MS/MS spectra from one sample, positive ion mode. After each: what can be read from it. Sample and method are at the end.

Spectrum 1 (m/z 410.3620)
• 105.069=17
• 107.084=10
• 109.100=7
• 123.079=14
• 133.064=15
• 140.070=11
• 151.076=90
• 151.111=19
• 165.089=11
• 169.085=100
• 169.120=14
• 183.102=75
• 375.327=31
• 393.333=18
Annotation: Fragment formulas: 183.102 C10H15O3+, 169.085 C9H13O3+, 151.076 C9H11O2+. Best ion formula, uncertain: C25H48NO3+. RT 928 s.

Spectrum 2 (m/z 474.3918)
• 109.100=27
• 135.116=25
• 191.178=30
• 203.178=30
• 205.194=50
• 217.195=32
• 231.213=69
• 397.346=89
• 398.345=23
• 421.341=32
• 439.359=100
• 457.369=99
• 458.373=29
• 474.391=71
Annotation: Main product ions: 457.369 C30H49O3+, 439.359 C30H47O2+, 397.346 C28H45O+. The ion is C30H52NO3+. RT 931 s.

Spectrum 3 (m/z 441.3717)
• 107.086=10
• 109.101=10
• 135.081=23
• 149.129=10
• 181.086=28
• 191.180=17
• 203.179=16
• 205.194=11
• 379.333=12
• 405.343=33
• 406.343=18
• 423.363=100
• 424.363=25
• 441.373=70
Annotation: Peaks explained: 423.363 C30H47O+, 191.180 C14H23+, 135.081 C9H11O+. The ion is C30H49O2+. RT 935 s.

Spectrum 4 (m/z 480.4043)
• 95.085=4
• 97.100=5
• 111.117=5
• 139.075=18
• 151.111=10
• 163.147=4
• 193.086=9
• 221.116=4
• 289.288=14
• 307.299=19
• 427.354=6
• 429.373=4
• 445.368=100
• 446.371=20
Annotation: Likely formula C29H50O4 ([M+NH4]+, ion C29H54NO4+). RT 937 s.

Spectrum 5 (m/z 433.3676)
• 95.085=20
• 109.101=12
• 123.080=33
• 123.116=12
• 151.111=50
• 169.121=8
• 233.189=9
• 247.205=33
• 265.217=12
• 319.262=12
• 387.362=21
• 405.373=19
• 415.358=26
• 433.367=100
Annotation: The ion is C28H49O3+. RT 938 s.

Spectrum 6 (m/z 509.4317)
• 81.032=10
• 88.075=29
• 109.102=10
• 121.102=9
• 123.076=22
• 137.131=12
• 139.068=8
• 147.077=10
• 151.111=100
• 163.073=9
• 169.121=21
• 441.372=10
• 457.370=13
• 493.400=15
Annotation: The ion is C30H57N2O4+. Another ion of the same compound would help confirm this. RT 939 s.

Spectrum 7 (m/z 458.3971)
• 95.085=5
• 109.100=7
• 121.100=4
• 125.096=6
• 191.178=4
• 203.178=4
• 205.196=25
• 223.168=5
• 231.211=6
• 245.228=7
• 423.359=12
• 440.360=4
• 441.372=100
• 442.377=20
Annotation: Fragments: 441.372 C30H49O2+, 205.196 C15H25+. The ion is C30H52NO2+. RT 944 s.

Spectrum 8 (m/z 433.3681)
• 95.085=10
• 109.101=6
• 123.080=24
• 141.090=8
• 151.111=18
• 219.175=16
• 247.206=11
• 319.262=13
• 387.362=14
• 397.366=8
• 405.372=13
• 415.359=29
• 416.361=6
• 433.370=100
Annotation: The ion is C28H49O3+. RT 945 s.

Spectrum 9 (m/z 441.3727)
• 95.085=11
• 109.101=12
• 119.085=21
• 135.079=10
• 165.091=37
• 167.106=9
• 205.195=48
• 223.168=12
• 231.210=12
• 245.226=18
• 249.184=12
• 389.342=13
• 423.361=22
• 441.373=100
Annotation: The ion is C30H49O2+. RT 945 s.

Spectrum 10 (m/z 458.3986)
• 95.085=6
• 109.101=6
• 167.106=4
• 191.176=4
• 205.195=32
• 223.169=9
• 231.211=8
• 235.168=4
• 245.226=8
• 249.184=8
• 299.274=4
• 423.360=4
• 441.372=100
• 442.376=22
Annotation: Assigned ions: 441.372 C30H49O2+, 205.195 C15H25+. The ion is C30H52NO2+. RT 946 s.

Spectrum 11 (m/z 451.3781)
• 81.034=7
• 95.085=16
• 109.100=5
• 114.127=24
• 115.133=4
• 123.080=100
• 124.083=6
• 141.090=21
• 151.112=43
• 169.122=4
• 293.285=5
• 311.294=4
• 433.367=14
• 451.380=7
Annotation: Best ion formula, uncertain: C28H51O4+. RT 948 s.

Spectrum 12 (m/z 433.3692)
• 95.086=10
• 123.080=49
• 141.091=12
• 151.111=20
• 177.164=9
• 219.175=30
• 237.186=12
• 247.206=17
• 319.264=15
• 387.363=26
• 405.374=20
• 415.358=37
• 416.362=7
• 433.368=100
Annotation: The ion is C28H49O3+. RT 949 s.

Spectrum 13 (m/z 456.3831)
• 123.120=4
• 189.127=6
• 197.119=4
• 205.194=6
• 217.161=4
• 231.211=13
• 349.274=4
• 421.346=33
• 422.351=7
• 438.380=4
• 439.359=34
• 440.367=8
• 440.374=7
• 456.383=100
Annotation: The ion is C30H50NO2+. RT 954 s.

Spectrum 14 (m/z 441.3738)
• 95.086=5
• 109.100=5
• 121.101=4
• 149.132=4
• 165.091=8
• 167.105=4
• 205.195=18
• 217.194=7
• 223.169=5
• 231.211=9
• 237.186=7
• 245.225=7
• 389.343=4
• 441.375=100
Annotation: The ion is C30H49O2+. May be an in-source fragment. RT 959 s.

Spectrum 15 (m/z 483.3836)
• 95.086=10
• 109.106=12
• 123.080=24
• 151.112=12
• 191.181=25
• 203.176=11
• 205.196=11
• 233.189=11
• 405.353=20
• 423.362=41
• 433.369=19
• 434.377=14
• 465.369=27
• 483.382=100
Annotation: Assigned ions: 465.369 C32H49O2+, 423.362 C30H47O+, 191.181 C14H23+. Likely formula C32H50O3 ([M+H]+, ion C32H51O3+). RT 959 s.

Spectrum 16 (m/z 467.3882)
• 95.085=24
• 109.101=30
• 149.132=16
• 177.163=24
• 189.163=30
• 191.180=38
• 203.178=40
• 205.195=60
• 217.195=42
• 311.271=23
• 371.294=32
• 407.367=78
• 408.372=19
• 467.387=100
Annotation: The ion is C32H51O2+. Likely class: Prenol lipids. RT 962 s.

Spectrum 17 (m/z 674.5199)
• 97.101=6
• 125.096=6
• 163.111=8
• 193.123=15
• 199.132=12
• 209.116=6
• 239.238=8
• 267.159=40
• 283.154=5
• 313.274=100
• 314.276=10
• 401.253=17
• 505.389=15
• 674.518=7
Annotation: Likely formula C37H68O9 ([M+NH4]+, ion C37H72NO9+). RT 962 s.

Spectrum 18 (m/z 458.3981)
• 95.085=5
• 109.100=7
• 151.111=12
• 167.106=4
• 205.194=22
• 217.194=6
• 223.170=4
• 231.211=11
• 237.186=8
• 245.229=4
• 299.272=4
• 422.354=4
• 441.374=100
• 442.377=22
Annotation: Peaks explained: 441.374 C30H49O2+, 231.211 C17H27+, 205.194 C15H25+, 151.111 C10H15O+. The ion is C30H52NO2+. RT 963 s.

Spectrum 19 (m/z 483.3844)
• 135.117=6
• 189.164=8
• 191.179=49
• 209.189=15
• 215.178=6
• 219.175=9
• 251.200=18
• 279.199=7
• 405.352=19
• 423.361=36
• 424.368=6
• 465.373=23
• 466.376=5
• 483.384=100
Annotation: Fragment formulas: 465.373 C32H49O2+, 423.361 C30H47O+, 405.352 C30H45+, 191.179 C14H23+. Likely formula C32H50O3 ([M+H]+, ion C32H51O3+). Likely class: Prenol lipids. RT 964 s.

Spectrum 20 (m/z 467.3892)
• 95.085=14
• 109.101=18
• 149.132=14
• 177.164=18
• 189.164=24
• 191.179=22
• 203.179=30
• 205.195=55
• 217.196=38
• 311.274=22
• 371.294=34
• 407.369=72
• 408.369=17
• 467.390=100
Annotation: The ion is C32H51O2+. Likely class: Prenol lipids. RT 965 s.

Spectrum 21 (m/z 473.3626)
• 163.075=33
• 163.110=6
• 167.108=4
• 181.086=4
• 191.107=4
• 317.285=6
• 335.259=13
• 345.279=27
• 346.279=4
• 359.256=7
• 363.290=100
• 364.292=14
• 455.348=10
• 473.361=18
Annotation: Best ion formula, uncertain: C30H49O4+. RT 965 s.

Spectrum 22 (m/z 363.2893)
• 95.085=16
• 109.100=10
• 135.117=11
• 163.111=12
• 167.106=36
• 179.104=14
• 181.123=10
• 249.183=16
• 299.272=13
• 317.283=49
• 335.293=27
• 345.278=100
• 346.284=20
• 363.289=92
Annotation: Best ion formula, uncertain: C23H39O3+. RT 965 s.

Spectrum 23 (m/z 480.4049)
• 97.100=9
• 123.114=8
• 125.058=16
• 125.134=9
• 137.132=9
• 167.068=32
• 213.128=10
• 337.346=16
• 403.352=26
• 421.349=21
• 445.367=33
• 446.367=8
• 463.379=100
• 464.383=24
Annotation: The ion is C29H54NO4+. RT 967 s.

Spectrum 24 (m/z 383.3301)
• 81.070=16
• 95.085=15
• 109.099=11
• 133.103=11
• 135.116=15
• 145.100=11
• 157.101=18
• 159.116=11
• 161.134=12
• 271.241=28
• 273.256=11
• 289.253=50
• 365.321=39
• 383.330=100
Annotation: Fragments: 365.321 C27H41+, 289.253 C20H33O+. The ion is C27H43O+. RT 967 s.

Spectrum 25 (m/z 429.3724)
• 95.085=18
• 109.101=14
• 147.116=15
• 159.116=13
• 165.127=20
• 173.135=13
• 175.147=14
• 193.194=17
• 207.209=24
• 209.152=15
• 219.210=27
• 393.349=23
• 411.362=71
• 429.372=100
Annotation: The ion is C29H49O2+. RT 969 s.
Possible structures for C29H48O2 [M+H]+ (probability): CC(C)CCCC(C)C1CCC2(C)C3=C(CCC12C)C1(C)CCC(C)(O)C(=O)C1CC3, p=8%; CC(C)CCCC(C)C1CCC2(C)C1(C)CCC13OC21CCC1C(C)C(=O)CCC13C, p=7%; CC(C)CCCC(C)C1CCC2(C)C3C(=O)CC4C(C)C(O)CCC45CC35CCC12C, p=6%; CC(C)CCCC(C)C1CCC2(C)C3=C(CCC12C)C1(C)CCC(O)C(C)C1CC3=O, p=5%; CC(C)CCCC(C)C1CCC2(C)C3=C(CCC12C)C1(C)CCC(O)C(C=O)C1CC3, p=4%; none of these, p=70%

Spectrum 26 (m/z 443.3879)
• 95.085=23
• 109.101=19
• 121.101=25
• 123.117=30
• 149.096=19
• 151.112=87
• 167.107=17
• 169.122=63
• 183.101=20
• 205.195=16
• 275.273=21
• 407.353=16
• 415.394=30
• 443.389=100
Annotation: Peaks explained: 415.394 C29H51O+, 169.122 C10H17O2+, 151.112 C10H15O+, 123.117 C9H15+. The ion is C30H51O2+. RT 969 s.

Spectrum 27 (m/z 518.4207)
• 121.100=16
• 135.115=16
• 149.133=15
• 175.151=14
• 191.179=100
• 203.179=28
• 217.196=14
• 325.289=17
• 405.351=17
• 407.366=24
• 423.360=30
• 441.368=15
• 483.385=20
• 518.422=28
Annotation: Main product ions: 423.360 C30H47O+, 407.366 C30H47+, 203.179 C15H23+, 191.179 C14H23+. Likely formula C32H52O4 ([M+NH4]+, ion C32H56NO4+). RT 969 s.

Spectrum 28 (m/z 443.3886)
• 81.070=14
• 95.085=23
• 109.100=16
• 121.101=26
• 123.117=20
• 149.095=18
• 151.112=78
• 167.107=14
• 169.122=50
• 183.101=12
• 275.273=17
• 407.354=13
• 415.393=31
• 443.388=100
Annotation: The ion is C30H51O2+. RT 970 s.

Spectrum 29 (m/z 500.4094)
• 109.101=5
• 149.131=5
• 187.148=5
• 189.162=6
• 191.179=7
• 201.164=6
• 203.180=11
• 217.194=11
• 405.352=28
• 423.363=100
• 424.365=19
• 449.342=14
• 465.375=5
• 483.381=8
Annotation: Likely formula C32H50O3 ([M+NH4]+, ion C32H54NO3+). Likely class: Prenol lipids. RT 971 s.

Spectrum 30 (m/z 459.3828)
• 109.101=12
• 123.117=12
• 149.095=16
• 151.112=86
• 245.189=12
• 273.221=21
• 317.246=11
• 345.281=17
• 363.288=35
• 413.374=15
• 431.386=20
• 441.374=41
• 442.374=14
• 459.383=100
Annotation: The ion is C30H51O3+. RT 976 s.

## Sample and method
Species: Euphorbia milii
Instrument: Maxis II q-TOF
Study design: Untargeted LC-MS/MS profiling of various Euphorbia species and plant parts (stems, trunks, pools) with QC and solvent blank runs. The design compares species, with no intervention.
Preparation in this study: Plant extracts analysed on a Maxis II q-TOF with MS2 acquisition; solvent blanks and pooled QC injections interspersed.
Project: Various plant parts
